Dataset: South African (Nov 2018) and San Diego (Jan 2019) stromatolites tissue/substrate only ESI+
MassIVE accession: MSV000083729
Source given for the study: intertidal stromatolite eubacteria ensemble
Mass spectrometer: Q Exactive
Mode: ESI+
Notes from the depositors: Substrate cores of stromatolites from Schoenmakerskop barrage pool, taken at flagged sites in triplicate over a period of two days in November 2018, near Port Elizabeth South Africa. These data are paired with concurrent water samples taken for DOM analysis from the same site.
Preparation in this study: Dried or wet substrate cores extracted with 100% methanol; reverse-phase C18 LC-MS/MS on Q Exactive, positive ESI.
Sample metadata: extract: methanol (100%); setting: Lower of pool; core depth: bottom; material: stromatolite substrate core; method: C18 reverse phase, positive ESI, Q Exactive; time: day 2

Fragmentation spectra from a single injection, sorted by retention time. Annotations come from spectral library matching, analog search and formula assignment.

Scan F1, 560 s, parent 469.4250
81.0700 <87.3%> [C6H9+] | 83.0856 <55.8%> [C6H11+] | 93.0698 <17.6%> [C7H9+] | 95.0855 <100.0%> [C7H11+] | 97.1012 <61.1%> [C7H13+] | 109.1012 <63.0%> [C8H13+] | 111.1166 <26.7%> [C8H15+] | 121.1011 <20.8%> | 123.1168 <32.4%> [C9H15+] | 135.1166 <42.5%> [C10H15+] | 137.1324 <17.6%> [C10H17+] | 149.1326 <35.0%> [C11H17+] | 359.3663 <34.2%> [C26H47+] | 377.3777 <30.3%> [C26H49O+ (C3H8O3 lost)]
Call: Lipid MG 26:1 (C29H56O4, [M+H]+); chains and positions are not fixed. Confidence 0.92.

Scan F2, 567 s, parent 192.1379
91.0542 <1.9%> | 100.0758 <6.0%> [C5H10NO+ (C7H8 lost)] | 105.0699 <3.4%> | 119.0491 <94.3%> [C8H7O+ (C4H11N lost)] | 133.0648 <12.6%> [C9H9O+ (C3H9N lost)] | 150.1025 <3.5%> | 175.0862 <2.3%> | 192.1380 <100.0%> [precursor]
Call: The ion is C12H18NO+. Likely class: Benzene and substituted derivatives. Confidence 1.00.

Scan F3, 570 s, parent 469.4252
81.0700 <91.6%> [C6H9+] | 83.0857 <55.2%> [C6H11+] | 93.0546 <19.3%> [C3H9O3+] | 93.0700 <20.5%> [C7H9+] | 95.0855 <100.0%> [C7H11+] | 97.1012 <61.0%> [C7H13+] | 109.1012 <63.6%> [C8H13+] | 111.1169 <27.7%> [C8H15+] | 121.1012 <23.1%> | 123.1167 <34.5%> [C9H15+] | 135.1168 <40.5%> [C10H15+] | 149.1326 <32.1%> [C11H17+] | 359.3675 <39.3%> [C26H47+] | 377.3782 <25.5%> [C26H49O+ (C3H8O3 lost)]
Call: Lipid MG 26:1 (C29H56O4, [M+H]+); chains and positions are not fixed. Confidence 0.92.

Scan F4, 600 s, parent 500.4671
81.0700 <81.0%> [C6H9+] | 83.0856 <52.2%> [C6H11+] | 89.0598 <22.1%> | 95.0854 <100.0%> [C7H11+] | 97.1011 <61.3%> [C7H13+] | 109.1011 <62.6%> [C8H13+] | 111.1168 <25.7%> [C8H15+] | 121.1013 <19.5%> | 123.1166 <30.9%> [C9H15+] | 135.1167 <47.9%> [C10H15+] | 149.1323 <24.0%> [C11H17+] | 359.3670 <50.9%> | 377.3772 <39.4%> | 465.4305 <23.3%> [C30H57O3+ (H2O + NH3 lost)]
Call: Ion C30H62NO4+, likely [M+NH4]+ of C30H58O4; structure open. Likely class: Glycerolipids. Confidence 0.99.

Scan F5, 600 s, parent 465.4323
81.0699 <91.7%> [C6H9+] | 83.0855 <37.6%> [C6H11+] | 89.0598 <31.8%> | 93.0698 <25.1%> [C7H9+] | 95.0854 <100.0%> [C7H11+] | 97.1010 <50.0%> [C7H13+] | 107.0853 <19.3%> [C8H11+] | 109.1010 <50.4%> [C8H13+] | 111.1168 <25.6%> [C8H15+] | 121.1012 <18.7%> | 123.1166 <18.5%> [C9H15+] | 135.1166 <32.8%> [C10H15+] | 149.1324 <17.2%> [C11H17+] | 359.3669 <17.3%> [C26H47+]
Call: The ion is C30H57O3+. Confidence 0.99.

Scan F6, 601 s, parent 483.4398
81.0699 <91.0%> [C6H9+] | 83.0856 <60.2%> [C6H11+] | 89.0596 <20.0%> | 93.0698 <20.2%> [C7H9+] | 95.0855 <100.0%> [C7H11+] | 97.1011 <60.1%> [C7H13+] | 107.0853 <17.9%> [C8H11+] | 109.1010 <57.9%> [C8H13+] | 111.1168 <24.4%> [C8H15+] | 121.1011 <24.7%> | 123.1166 <30.6%> [C9H15+] | 135.1167 <51.3%> [C10H15+] | 149.1323 <24.8%> [C11H17+] | 359.3670 <33.7%>
Call: Ion C30H59O4+, likely [M+H]+ of C30H58O4; structure open. Likely class: Glycerolipids. Confidence 0.87.

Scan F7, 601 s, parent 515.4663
81.0700 <78.6%> [C6H9+] | 83.0856 <60.9%> [C6H11+] | 89.0597 <72.7%> | 95.0854 <100.0%> [C7H11+] | 97.1011 <65.4%> [C7H13+] | 103.0752 <41.0%> [C5H11O2+] | 109.1011 <63.2%> [C8H13+] | 111.1167 <36.5%> [C8H15+] | 121.0858 <68.6%> | 123.1166 <35.3%> [C9H15+] | 135.1167 <21.3%> [C10H15+] | 137.1323 <17.7%> [C10H17+] | 359.3669 <20.8%> | 377.3771 <16.7%>
Call: Ion C31H63O5+; neutral C31H62O5, RDBE 1; structure open.

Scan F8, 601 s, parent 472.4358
81.0701 <28.4%> [C6H9+] | 83.0856 <40.2%> [C6H11+] | 89.0597 <41.3%> | 95.0854 <30.1%> [C7H11+] | 97.1011 <25.7%> [C7H13+] | 103.0752 <26.8%> [C5H11O2+] | 109.1010 <18.7%> [C8H13+] | 121.0859 <30.3%> | 334.3473 <28.7%> | 352.3571 <100.0%> [C23H46NO+] | 408.3843 <50.1%> [C26H50NO2+ (C2H8O2 lost)] | 440.4105 <40.7%> [C27H54NO3+ (CH4O lost)] | 454.4230 <27.3%> | 472.4352 <65.3%> [precursor]
Call: The ion is C28H58NO4+. Likely class: Glycerolipids. Confidence 1.00.

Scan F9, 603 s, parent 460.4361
81.0700 <64.0%> [C6H9+] | 83.0856 <38.3%> [C6H11+] | 89.0597 <100.0%> | 95.0855 <92.1%> [C7H11+] | 97.1010 <56.5%> [C7H13+] | 103.0753 <47.5%> [C5H11O2+] | 109.1013 <41.9%> [C8H13+] | 111.1166 <27.3%> [C8H15+] | 121.0857 <77.8%> | 123.1167 <26.2%> [C9H15+] | 137.1323 <13.5%> [C10H17+] | 151.1480 <13.6%> [C11H19+] | 305.3206 <14.3%> | 323.3290 <17.1%>
Call: The ion is C27H58NO4+. Confidence 0.98.

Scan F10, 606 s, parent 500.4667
81.0700 <95.8%> [C6H9+] | 83.0856 <61.4%> [C6H11+] | 89.0597 <22.3%> | 95.0855 <100.0%> [C7H11+] | 97.1011 <71.6%> [C7H13+] | 109.1011 <72.1%> [C8H13+] | 111.1167 <37.3%> [C8H15+] | 121.1010 <27.3%> | 123.1167 <41.9%> [C9H15+] | 135.1166 <51.5%> [C10H15+] | 149.1324 <40.7%> [C11H17+] | 359.3670 <69.5%> | 377.3775 <82.7%> | 465.4299 <39.8%> [C30H57O3+ (H2O + NH3 lost)]
Call: Ion C30H62NO4+, likely [M+NH4]+ of C30H58O4; structure open. Confidence 0.99.

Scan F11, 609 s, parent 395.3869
81.0700 <90.3%> [C6H9+] | 83.0856 <64.3%> [C6H11+] | 85.1012 <10.0%> [C6H13+] | 93.0697 <18.3%> [C7H9+] | 95.0854 <100.0%> [C7H11+] | 97.1011 <54.7%> [C7H13+] | 107.0854 <16.7%> [C8H11+] | 109.1012 <52.1%> [C8H13+] | 111.1165 <18.9%> [C8H15+] | 121.1011 <19.0%> | 123.1167 <30.1%> [C9H15+] | 135.1165 <37.8%> [C10H15+] | 149.1326 <26.3%> [C11H17+] | 359.3669 <19.5%> [C26H47+ (2 H2O lost)]
Call: The ion is C26H51O2+. Confidence 0.99.

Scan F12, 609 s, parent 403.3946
81.0699 <81.4%> [C6H9+] | 83.0856 <23.0%> [C6H11+] | 95.0854 <100.0%> [C7H11+] | 97.1011 <22.5%> [C7H13+] | 109.1012 <65.3%> [C8H13+] | 111.1166 <10.3%> [C8H15+] | 121.1011 <17.1%> | 123.1167 <33.5%> [C9H15+] | 135.1167 <21.9%> [C10H15+] | 137.1321 <17.0%> [C10H17+] | 149.1327 <10.9%> [C11H17+] | 151.1479 <9.6%> [C11H19+] | 385.3820 <27.4%> [C28H49+ (H2O lost)] | 403.3929 <74.6%> [precursor]
Call: The ion is C28H51O+. Confidence 1.00.

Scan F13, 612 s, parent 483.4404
81.0700 <97.2%> [C6H9+] | 83.0856 <62.4%> [C6H11+] | 89.0597 <22.6%> | 95.0854 <100.0%> [C7H11+] | 97.1011 <58.9%> [C7H13+] | 107.0854 <23.0%> [C8H11+] | 109.1011 <66.1%> [C8H13+] | 111.1167 <29.7%> [C8H15+] | 121.1010 <24.4%> | 123.1167 <34.5%> [C9H15+] | 135.1167 <49.5%> [C10H15+] | 149.1324 <36.3%> [C11H17+] | 359.3670 <45.0%> | 377.3774 <32.3%> [C26H49O+]
Call: Ion C30H59O4+, likely [M+H]+ of C30H58O4; structure open. Likely class: Glycerolipids. Confidence 0.87.

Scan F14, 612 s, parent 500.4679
81.0700 <100.0%> [C6H9+] | 83.0856 <61.3%> [C6H11+] | 89.0597 <44.4%> | 95.0856 <96.6%> [C7H11+] | 97.1012 <70.1%> [C7H13+] | 107.0702 <31.2%> [C4H11O3+] | 109.1012 <75.0%> [C8H13+] | 111.1167 <34.4%> [C8H15+] | 123.1167 <40.0%> [C9H15+] | 135.1167 <54.1%> [C10H15+] | 149.1324 <39.4%> [C11H17+] | 359.3669 <60.4%> | 377.3781 <70.6%> | 465.4307 <28.6%> [C30H57O3+ (H2O + NH3 lost)]
Call: Ion C30H62NO4+, likely [M+NH4]+ of C30H58O4; structure open. Confidence 0.99.

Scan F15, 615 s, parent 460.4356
81.0700 <53.8%> [C6H9+] | 83.0856 <46.3%> [C6H11+] | 89.0597 <100.0%> | 95.0855 <92.8%> [C7H11+] | 97.1011 <58.6%> [C7H13+] | 103.0753 <40.4%> [C5H11O2+] | 109.1012 <48.6%> [C8H13+] | 111.1168 <29.2%> [C8H15+] | 121.0859 <81.8%> | 123.1166 <26.5%> [C9H15+] | 125.1326 <16.6%> [C9H17+] | 137.1325 <18.8%> [C10H17+] | 305.3187 <10.2%> | 323.3308 <11.4%>
Call: Ion C27H58NO4+, likely [M+NH4]+ of C27H54O4; structure open. Confidence 0.96.

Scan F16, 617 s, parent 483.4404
81.0700 <100.0%> [C6H9+] | 83.0856 <55.1%> [C6H11+] | 89.0597 <26.6%> | 93.0699 <22.2%> [C7H9+] | 95.0855 <99.5%> [C7H11+] | 97.1012 <64.1%> [C7H13+] | 109.1011 <66.2%> [C8H13+] | 111.1168 <32.1%> [C8H15+] | 121.1011 <23.1%> | 123.1167 <33.1%> [C9H15+] | 135.1167 <53.2%> [C10H15+] | 149.1324 <36.3%> [C11H17+] | 359.3669 <50.6%> | 377.3775 <34.4%> [C26H49O+]
Call: Ion C30H59O4+, likely [M+H]+ of C30H58O4; structure open. Likely class: Glycerolipids. Confidence 0.87.

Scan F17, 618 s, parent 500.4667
81.0700 <94.9%> [C6H9+] | 83.0856 <57.9%> [C6H11+] | 89.0597 <23.0%> | 95.0855 <100.0%> [C7H11+] | 97.1011 <64.2%> [C7H13+] | 109.1011 <63.3%> [C8H13+] | 111.1167 <35.7%> [C8H15+] | 121.1011 <24.6%> | 123.1167 <35.8%> [C9H15+] | 135.1167 <52.6%> [C10H15+] | 149.1324 <39.2%> [C11H17+] | 359.3669 <56.8%> | 377.3776 <61.8%> | 465.4302 <21.6%> [C30H57O3+ (H2O + NH3 lost)]
Call: Ion C30H62NO4+, likely [M+NH4]+ of C30H58O4; structure open. Likely class: Glycerolipids. Confidence 0.99.

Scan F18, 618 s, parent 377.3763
81.0700 <100.0%> [C6H9+] | 83.0854 <35.9%> [C6H11+] | 93.0698 <20.6%> [C7H9+] | 95.0854 <76.4%> [C7H11+] | 97.1011 <38.8%> [C7H13+] | 107.0853 <18.2%> [C8H11+] | 109.1011 <54.3%> [C8H13+] | 111.1168 <24.9%> [C8H15+] | 121.1011 <24.3%> | 123.1169 <25.2%> [C9H15+] | 135.1170 <39.6%> [C10H15+] | 149.1325 <34.8%> [C11H17+] | 359.3667 <31.8%> [C26H47+ (H2O lost)] | 377.3770 <40.5%> [precursor]
Call: The ion is best explained as C26H49O+. Co-elutes with F16, which gives this ion as a fragment: possibly formed in the source.

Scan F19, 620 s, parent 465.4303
81.0700 <91.6%> [C6H9+] | 83.0856 <60.4%> [C6H11+] | 85.0649 <20.1%> [C5H9O+] | 89.0598 <30.7%> | 93.0700 <18.6%> [C7H9+] | 95.0855 <100.0%> [C7H11+] | 97.1011 <50.6%> [C7H13+] | 109.1011 <55.1%> [C8H13+] | 111.1165 <27.6%> [C8H15+] | 121.1011 <18.4%> | 123.1165 <25.4%> [C9H15+] | 135.1166 <44.1%> [C10H15+] | 149.1323 <34.3%> [C11H17+] | 359.3663 <32.1%> [C26H47+]
Call: The ion is C30H57O3+. Confidence 0.99.

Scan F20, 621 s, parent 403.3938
81.0700 <96.9%> [C6H9+] | 83.0855 <24.7%> [C6H11+] | 95.0855 <98.8%> [C7H11+] | 97.1011 <25.5%> [C7H13+] | 107.0856 <13.7%> [C8H11+] | 109.1011 <67.3%> [C8H13+] | 111.1167 <14.7%> [C8H15+] | 121.1011 <23.3%> | 123.1165 <25.3%> [C9H15+] | 135.1167 <24.6%> [C10H15+] | 149.1324 <13.9%> [C11H17+] | 359.3681 <22.7%> [C26H47+ (C2H4O lost)] | 385.3829 <40.0%> [C28H49+ (H2O lost)] | 403.3937 <100.0%> [precursor]
Call: The ion is C28H51O+. Confidence 1.00.

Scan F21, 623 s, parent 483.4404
81.0700 <100.0%> [C6H9+] | 83.0856 <54.3%> [C6H11+] | 89.0597 <24.7%> | 93.0699 <19.5%> [C7H9+] | 95.0855 <91.6%> [C7H11+] | 97.1012 <61.6%> [C7H13+] | 109.1011 <60.2%> [C8H13+] | 111.1168 <31.1%> [C8H15+] | 121.1011 <19.8%> | 123.1168 <33.8%> [C9H15+] | 135.1168 <47.6%> [C10H15+] | 149.1324 <32.5%> [C11H17+] | 359.3674 <41.0%> | 377.3777 <30.6%> [C26H49O+]
Call: Ion C30H59O4+, likely [M+H]+ of C30H58O4; structure open. Likely class: Glycerolipids. Confidence 0.87.

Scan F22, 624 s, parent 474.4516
81.0700 <64.2%> [C6H9+] | 83.0856 <51.3%> [C6H11+] | 85.1012 <13.5%> [C6H13+] | 89.0597 <100.0%> | 95.0855 <86.1%> [C7H11+] | 97.1011 <68.3%> [C7H13+] | 103.0753 <48.8%> [C5H11O2+] | 109.1011 <52.4%> [C8H13+] | 111.1167 <30.1%> [C8H15+] | 121.0858 <81.8%> | 123.1166 <32.0%> [C9H15+] | 125.1321 <14.0%> [C9H17+] | 137.1326 <16.6%> [C10H17+] | 337.3459 <15.6%>
Call: The ion is C28H60NO4+. Confidence 0.99.

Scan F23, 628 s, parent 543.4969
81.0700 <66.9%> [C6H9+] | 83.0856 <69.6%> [C6H11+] | 89.0597 <25.8%> | 95.0854 <100.0%> [C7H11+] | 97.1011 <70.1%> [C7H13+] | 103.0753 <29.5%> [C5H11O2+] | 109.1011 <71.5%> [C8H13+] | 111.1167 <35.2%> [C8H15+] | 121.0858 <58.3%> | 123.1166 <41.4%> [C9H15+] | 125.1324 <14.0%> [C9H17+] | 135.1168 <14.3%> [C10H15+] | 137.1327 <17.8%> [C10H17+] | 387.3979 <20.8%>
Call: Ion C33H67O5+, likely [M+H]+ of C33H66O5; structure open. Confidence 0.93.
Chance of each structure for C33H66O5 [M+H]+: 2-[2,2,3,3-tetrakis(2-hydroxyethyl)cyclotricosyl]ethanol, OCCC1CCCCCCCCCCCCCCCCCCCCC(CCO)(CCO)C1(CCO)CCO 20%; cyclotritriacontane-1,1,2,2,3-pentol, OC1CCCCCCCCCCCCCCCCCCCCCCCCCCCCCCC(O)(O)C1(O)O 10%; [2,2,3,3-tetrakis(hydroxymethyl)cyclooctacosyl]methanol, OCC1CCCCCCCCCCCCCCCCCCCCCCCCCC(CO)(CO)C1(CO)CO 7%; none of these 63%

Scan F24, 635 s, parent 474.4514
81.0700 <61.3%> [C6H9+] | 83.0856 <45.7%> [C6H11+] | 89.0597 <100.0%> | 95.0855 <81.4%> [C7H11+] | 97.1011 <64.6%> [C7H13+] | 103.0752 <48.3%> [C5H11O2+] | 109.1012 <47.6%> [C8H13+] | 111.1167 <30.6%> [C8H15+] | 121.0858 <82.3%> | 123.1166 <30.2%> [C9H15+] | 125.1323 <12.2%> [C9H17+] | 137.1324 <16.9%> [C10H17+] | 319.3351 <13.2%> | 337.3463 <14.5%>
Call: The ion is C28H60NO4+. Confidence 0.99.

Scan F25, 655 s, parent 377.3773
81.0700 <94.0%> [C6H9+] | 83.0857 <64.4%> [C6H11+] | 93.0699 <18.7%> [C7H9+] | 95.0854 <100.0%> [C7H11+] | 97.1011 <50.6%> [C7H13+] | 107.0856 <28.7%> [C8H11+] | 109.1012 <70.8%> [C8H13+] | 111.1168 <37.2%> [C8H15+] | 121.1014 <29.8%> | 123.1165 <28.5%> [C9H15+] | 135.1169 <44.9%> [C10H15+] | 149.1325 <38.7%> [C11H17+] | 359.3678 <46.8%> [C26H47+ (H2O lost)] | 377.3773 <34.3%> [precursor]
Call: Precursor ion composition C26H49O+; no structure assigned.

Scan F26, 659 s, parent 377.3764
81.0699 <93.4%> [C6H9+] | 83.0857 <49.3%> [C6H11+] | 85.1012 <19.9%> [C6H13+] | 95.0854 <100.0%> [C7H11+] | 97.1011 <55.0%> [C7H13+] | 109.1009 <61.7%> [C8H13+] | 111.1165 <18.6%> [C8H15+] | 121.1010 <18.6%> | 123.1167 <26.7%> [C9H15+] | 135.1168 <46.1%> [C10H15+] | 137.1326 <18.7%> [C10H17+] | 149.1324 <40.6%> [C11H17+] | 359.3667 <38.1%> [C26H47+ (H2O lost)] | 377.3759 <28.2%> [precursor]
Call: Precursor ion composition C26H49O+; no structure assigned.

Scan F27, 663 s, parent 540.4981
81.0701 <50.7%> [C6H9+] | 83.0857 <32.5%> [C6H11+] | 89.0597 <19.3%> | 95.0854 <50.7%> [C7H11+] | 97.1010 <35.5%> [C7H13+] | 109.1010 <34.5%> [C8H13+] | 111.1167 <20.4%> [C8H15+] | 121.0862 <30.3%> | 123.1169 <19.2%> [C9H15+] | 135.1168 <36.7%> [C10H15+] | 149.1327 <26.2%> [C11H17+] | 359.3672 <54.5%> | 377.3773 <100.0%> [C26H49O+] | 497.4554 <23.5%> [C31H61O4+ (C2H5N lost)]
Call: The ion is best explained as C33H66NO4+.

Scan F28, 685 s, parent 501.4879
81.0700 <10.0%> [C6H9+] | 83.0855 <28.2%> [C6H11+] | 85.1014 <8.2%> [C6H13+] | 89.0597 <100.0%> | 95.0853 <11.0%> [C7H11+] | 97.1011 <36.9%> [C7H13+] | 103.0751 <29.4%> [C5H11O2+] | 109.1011 <7.3%> [C8H13+] | 111.1168 <21.3%> [C8H15+] | 121.0857 <56.2%> | 125.1322 <7.3%> [C9H17+] | 137.1319 <3.7%> | 419.4250 <4.2%> [C29H55O+ (C2H10O3 lost)] | 483.4776 <8.6%> [C31H63O3+ (H2O lost)]
Call: The ion is C31H65O4+. Confidence 0.96.

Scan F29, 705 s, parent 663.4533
202.1631 <2.5%> | 260.2565 <2.4%> | 294.8849 <2.3%> | 327.0777 <26.2%> | 383.1409 <46.5%> [C22H24O4P+] | 439.2027 <71.6%> [C26H32O4P+] | 495.2659 <100.0%> [C30H40O4P+] | 551.3282 <56.8%> [C34H48O4P+] | 607.3899 <30.9%> [C38H56O4P+ (C4H8 lost)] | 631.9429 <2.7%> | 663.4469 <5.6%> [precursor]
Call: Neutral formula C42H63O4P ([M+H]+); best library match Tris(2,4-di-tert-butylphenyl)phosphate, SMILES CC(C)(C)c1ccc(OP(=O)(Oc2ccc(C(C)(C)C)cc2C(C)(C)C)Oc2ccc(C(C)(C)C)cc2C(C)(C)C)c(C(C)(C)C)c1. Isomers are not excluded.

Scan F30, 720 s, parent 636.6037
81.0699 <15.2%> [C6H9+] | 83.0856 <8.5%> [C6H11+] | 95.0854 <10.2%> [C7H11+] | 97.1010 <13.4%> [C7H13+] | 251.2365 <15.4%> [C17H31O+] | 268.2639 <53.7%> [C17H34NO+] | 292.3007 <14.6%> [C20H38N+] | 294.3156 <75.0%> [C20H40N+] | 320.2953 <14.6%> [C21H38NO+] | 337.3214 <83.4%> [C21H41N2O+] | 579.5788 <8.3%> | 587.5505 <96.1%> [C38H71N2O2+ (CH7NO lost)] | 605.5602 <100.0%> [C38H73N2O3+ (CH5N lost)] | 618.5919 <15.2%> [C39H76N3O2+ (H2O lost)]
Call: Best formula C39H77N3O3 as [M+H]+; not identified further.

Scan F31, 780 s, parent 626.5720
81.0700 <18.4%> [C6H9+] | 83.0857 <13.3%> [C6H11+] | 95.0854 <18.8%> [C7H11+] | 97.1009 <11.7%> [C7H13+] | 109.1011 <14.4%> [C8H13+] | 111.1168 <6.8%> [C8H15+] | 121.1009 <6.7%> | 135.1168 <13.0%> [C10H15+] | 149.1324 <9.8%> [C11H17+] | 201.1477 <7.9%> [C11H21O3+] | 215.1641 <100.0%> [C12H23O3+] | 359.3671 <14.7%> | 377.3777 <21.6%> [C26H49O+] | 577.5182 <36.7%> [C37H69O4+ (CH7NO lost)]
Call: Ion C38H76NO5+, likely [M+NH4]+ of C38H72O5; structure open. Likely class: Glycerolipids. Confidence 0.99.
